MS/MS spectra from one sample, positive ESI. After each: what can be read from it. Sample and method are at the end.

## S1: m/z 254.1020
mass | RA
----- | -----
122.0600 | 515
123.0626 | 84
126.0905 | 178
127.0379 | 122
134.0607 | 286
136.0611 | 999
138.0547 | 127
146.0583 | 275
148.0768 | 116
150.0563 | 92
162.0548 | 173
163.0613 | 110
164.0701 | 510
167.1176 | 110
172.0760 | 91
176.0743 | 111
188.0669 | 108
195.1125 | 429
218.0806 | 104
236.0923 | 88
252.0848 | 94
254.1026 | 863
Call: Composition C12H16NO5+; not identified further. (p = 0.97). Eluted at 0.4 min.
Structure candidates, most likely first: O=C(CNc1ccc(O)cc1)C(O)C(O)C(O)CO as [M+H-H2O]+ (in silico): 0.05 | O=Cc1ccc2n1CC1(CC(O)C(CO)O1)OC2 as [M+H]+: 0.05 | other: 0.90
Peaks: 122.0600 = C7H8NO+ | 126.0905 = C7H12NO+ | 127.0379 = C6H7O3+ | 134.0607 = C8H8NO+ | 136.0611 = C4H10NO4+ | 138.0547 = C7H8NO2+ | 162.0548 = C9H8NO2+ | 164.0701 = C9H10NO2+ | 172.0760 = C11H10NO+ | 218.0806 = C12H12NO3+ | 236.0923 = C12H14NO4+ | 254.1026 = C12H16NO5+ (precursor)

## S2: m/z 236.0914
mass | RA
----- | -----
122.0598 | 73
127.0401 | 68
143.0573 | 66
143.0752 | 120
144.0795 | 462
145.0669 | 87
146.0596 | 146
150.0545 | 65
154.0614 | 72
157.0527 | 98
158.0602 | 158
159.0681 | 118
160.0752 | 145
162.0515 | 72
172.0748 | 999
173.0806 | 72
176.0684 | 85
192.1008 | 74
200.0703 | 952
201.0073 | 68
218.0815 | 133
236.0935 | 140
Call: Likely formula C12H13NO4 ([M+H]+, ion C12H14NO4+). (p = 0.90). Eluted at 0.5 min.
Peaks: 122.0598 = C7H8NO+ | 146.0596 = C9H8NO+ | 150.0545 = C8H8NO2+ | 158.0602 = C10H8NO+ | 159.0681 = C10H9NO+• | 160.0752 = C10H10NO+ | 172.0748 = C11H10NO+ | 192.1008 = C11H14NO2+ | 200.0703 = C12H10NO2+ | 218.0815 = C12H12NO3+ | 236.0935 = C12H14NO4+ (precursor)

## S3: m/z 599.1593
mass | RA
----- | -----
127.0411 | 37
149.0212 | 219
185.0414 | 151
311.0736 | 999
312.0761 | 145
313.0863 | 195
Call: Composition C24H32NaO16+; not identified further. (p = 0.98). Eluted at 0.6 min.
Peaks: 149.0212 = C6H6NaO3+ | 185.0414 = C6H10NaO5+ | 311.0736 = C12H16NaO8+ | 313.0863 = C21H13O3+

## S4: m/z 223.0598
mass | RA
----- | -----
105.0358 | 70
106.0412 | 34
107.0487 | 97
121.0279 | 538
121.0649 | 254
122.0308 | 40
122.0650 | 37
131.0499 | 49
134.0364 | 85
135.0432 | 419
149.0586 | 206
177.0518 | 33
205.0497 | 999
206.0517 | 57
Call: Likely formula C11H10O5 ([M+H]+, ion C11H11O5+). (p = 0.98). Eluted at 3.5 min.
Peaks: 107.0487 = C7H7O+ | 121.0279 = C7H5O2+ | 121.0649 = C8H9O+ | 131.0499 = C9H7O+ | 135.0432 = C8H7O2+ | 205.0497 = C11H9O4+

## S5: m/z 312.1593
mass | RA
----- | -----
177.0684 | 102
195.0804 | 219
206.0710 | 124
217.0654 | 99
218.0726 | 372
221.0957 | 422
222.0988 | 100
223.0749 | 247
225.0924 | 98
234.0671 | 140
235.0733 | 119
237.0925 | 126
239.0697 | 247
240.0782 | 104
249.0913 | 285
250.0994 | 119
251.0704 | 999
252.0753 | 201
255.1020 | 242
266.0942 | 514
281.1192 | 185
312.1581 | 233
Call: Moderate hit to Thebaine, COC1=CC=C2C3Cc4ccc(OC)c5c4C2(CCN3C)C1O5; C19H21NO3 as [M+H]+. The formula is firmer than the structure. Eluted at 3.7 min.
Peaks: 195.0804 = C14H11O+ | 217.0654 = C16H9O+ | 218.0726 = C16H10O+• | 221.0957 = C16H13O+ | 223.0749 = C15H11O2+ | 234.0671 = C16H10O2+• | 239.0697 = C15H11O3+ | 240.0782 = C15H12O3+• | 249.0913 = C17H13O2+ | 250.0994 = C17H14O2+• | 255.1020 = C16H15O3+ | 266.0942 = C17H14O3+• | 312.1581 = C19H22NO3+ (precursor)

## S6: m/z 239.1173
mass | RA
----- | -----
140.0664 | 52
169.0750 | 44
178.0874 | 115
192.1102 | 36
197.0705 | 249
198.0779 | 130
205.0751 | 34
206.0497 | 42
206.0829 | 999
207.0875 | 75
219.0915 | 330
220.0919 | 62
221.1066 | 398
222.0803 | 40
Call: Likely formula C15H14N2O ([M+H]+, ion C15H15N2O+). (p = 0.95). Eluted at 4.0 min.
Structure candidates for C15H14N2O [M+H]+, most likely first: 1-(9H-pyrido[3,4-b]indol-1-yl)but-3-en-1-ol, C=CCC(O)c1nccc2c1[nH]c1ccccc12: 0.45 | CC1CC(O)c2ccc3c([nH]c4cccnc43)c21: 0.04 | 2,3,4,6-tetrahydro-1H-indolo[2,3-b]quinolin-1-ol, OC1CCCc2nc3[nH]c4ccccc4c3cc21: 0.04 | cyclopropyl(9H-pyrido[3,4-b]indol-3-yl)methanol, OC(c1cc2c(cn1)[nH]c1ccccc12)C1CC1: 0.03 | other: 0.44
Peaks: 169.0750 = C11H9N2+ | 197.0705 = C12H9N2O+ | 198.0779 = C12H10N2O+• | 206.0829 = C14H10N2+• | 221.1066 = C15H13N2+

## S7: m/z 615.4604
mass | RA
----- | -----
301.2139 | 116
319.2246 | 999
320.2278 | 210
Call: Composition C36H64NaO6+; not identified further. (p = 0.96). Eluted at 7.1 min.
Peaks: 301.2139 = C18H30NaO2+ | 319.2246 = C18H32NaO3+

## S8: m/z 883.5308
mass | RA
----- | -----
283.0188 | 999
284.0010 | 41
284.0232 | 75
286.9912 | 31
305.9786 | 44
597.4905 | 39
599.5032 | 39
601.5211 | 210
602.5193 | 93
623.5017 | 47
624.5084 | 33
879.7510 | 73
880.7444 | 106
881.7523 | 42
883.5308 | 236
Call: Likely formula C45H81O13P ([M+Na]+, ion C45H81NaO13P+). (p = 0.90). Eluted at 9.9 min.
Peaks: 283.0188 = C6H13NaO9P+ | 601.5211 = C39H69O4+ | 883.5308 = C45H81NaO13P+ (precursor)

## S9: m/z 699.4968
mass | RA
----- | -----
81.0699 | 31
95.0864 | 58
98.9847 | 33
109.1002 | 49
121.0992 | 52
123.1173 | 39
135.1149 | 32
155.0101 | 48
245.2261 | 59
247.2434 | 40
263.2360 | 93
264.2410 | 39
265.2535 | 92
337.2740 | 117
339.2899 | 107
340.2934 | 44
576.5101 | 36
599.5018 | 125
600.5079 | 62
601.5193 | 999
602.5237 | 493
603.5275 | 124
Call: [M+H]+ of PA 36:3, C39H71O8P. (p = 0.96). Eluted at 10.5 min.
Peaks: 95.0864 = C7H11+ | 109.1002 = C8H13+ | 155.0101 = C3H8O5P+ | 245.2261 = C18H29+ | 263.2360 = C18H31O+ | 265.2535 = C18H33O+ | 337.2740 = C21H37O3+ | 339.2899 = C21H39O3+ | 599.5018 = C39H67O4+ | 601.5193 = C39H69O4+

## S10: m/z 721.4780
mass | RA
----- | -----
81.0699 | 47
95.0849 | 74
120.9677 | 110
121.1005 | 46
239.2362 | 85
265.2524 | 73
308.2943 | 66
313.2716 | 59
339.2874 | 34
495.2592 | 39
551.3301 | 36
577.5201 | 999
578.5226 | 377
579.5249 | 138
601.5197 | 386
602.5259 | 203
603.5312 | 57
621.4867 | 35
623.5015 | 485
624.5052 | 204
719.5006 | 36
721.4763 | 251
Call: Likely formula C39H71O8P ([M+Na]+, ion C39H71NaO8P+). (p = 0.93). Eluted at 10.9 min.
Peaks: 81.0699 = C6H9+ | 95.0849 = C7H11+ | 120.9677 = C2H2O4P+ | 121.1005 = C9H13+ | 239.2362 = C16H31O+ | 265.2524 = C18H33O+ | 577.5201 = C37H69O4+ | 623.5015 = C39H68NaO4+ | 721.4763 = C39H71NaO8P+ (precursor)

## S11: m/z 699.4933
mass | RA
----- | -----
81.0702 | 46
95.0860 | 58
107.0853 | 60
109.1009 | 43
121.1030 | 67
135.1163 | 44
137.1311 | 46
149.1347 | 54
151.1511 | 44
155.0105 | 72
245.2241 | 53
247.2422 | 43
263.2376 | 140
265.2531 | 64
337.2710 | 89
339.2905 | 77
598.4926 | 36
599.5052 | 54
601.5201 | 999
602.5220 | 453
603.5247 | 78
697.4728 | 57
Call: [M+H]+ of PA 36:3, C39H71O8P. (p = 0.96). Eluted at 11.0 min.
Peaks: 81.0702 = C6H9+ | 95.0860 = C7H11+ | 107.0853 = C8H11+ | 109.1009 = C8H13+ | 135.1163 = C10H15+ | 155.0105 = C3H8O5P+ | 247.2422 = C18H31+ | 263.2376 = C18H31O+ | 265.2531 = C18H33O+ | 339.2905 = C21H39O3+ | 599.5052 = C39H67O4+ | 601.5201 = C39H69O4+

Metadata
Source given for the study: food metagenome
Instrument: maXis
This injection: extract: ethanol-water (19:1); food category: food_source_complex; material: Bread_multigrain; setting: solid material, frozen; method: C18 reverse phase UHPLC, ESI positive, Bruker maXis impact HD
Data set: GFOP - Food - Beverage - Data set 1
Keywords: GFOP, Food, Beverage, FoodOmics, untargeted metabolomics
